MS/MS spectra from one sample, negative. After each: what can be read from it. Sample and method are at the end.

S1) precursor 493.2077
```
59.014 / 42 [C2H3O2-]
61.988 / 28
71.014 / 27
101.024 / 22
117.035 / 20
133.030 / 329 [C8H5O2-]
135.045 / 80 [C8H7O2-]
161.024 / 1000 [C9H5O3-]
162.028 / 33
179.035 / 53 [C9H7O4-]
493.208 / 719 [C25H33O10- (precursor)]
```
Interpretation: Likely formula C25H34O10 ([M-H]-, ion C25H33O10-). Class: Cinnamic acids and derivatives. Energy setting: 27.5.

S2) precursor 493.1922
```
59.014 / 535 [C2H3O2-]
71.014 / 310 [C3H3O2-]
75.009 / 152 [C2H3O3-]
89.024 / 250 [C3H5O3-]
101.024 / 182 [C4H5O3-]
133.030 / 297 [C8H5O2-]
135.030 / 211 [C4H7O5-]
135.045 / 149 [C8H7O2-]
161.024 / 846 [C9H5O3-]
165.128 / 169 [C11H17O-]
183.139 / 565 [C11H19O2-]
227.129 / 307 [C12H19O4-]
345.155 / 162 [C16H25O8- loss of C5H8O5]
375.203 / 1000 [C18H31O8- loss of C3H2O5]
```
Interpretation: Tentative composition C21H33O13-. Energy setting: 27.5.

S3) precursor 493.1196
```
59.014 / 49 [C2H3O2-]
71.014 / 92 [C3H3O2-]
107.014 / 70
123.009 / 90
125.024 / 591 [C6H5O3-]
139.004 / 43
151.004 / 44
168.006 / 108 [C7H4O5-•]
169.014 / 772 [C7H5O5-]
211.025 / 278 [C9H7O6-]
271.046 / 550 [C11H11O8-]
313.057 / 303 [C13H13O9- loss of C6H12O6]
331.067 / 188 [C13H15O10- loss of C6H10O5]
493.120 / 1000 [C19H25O15- (precursor)]
```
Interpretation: Composition C19H25O15-; not identified further. Class: Benzene and substituted derivatives. Energy setting: 27.5.

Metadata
Species named by the depositors: Rosa multiflora
Instrument: Q Exactive
Dataset: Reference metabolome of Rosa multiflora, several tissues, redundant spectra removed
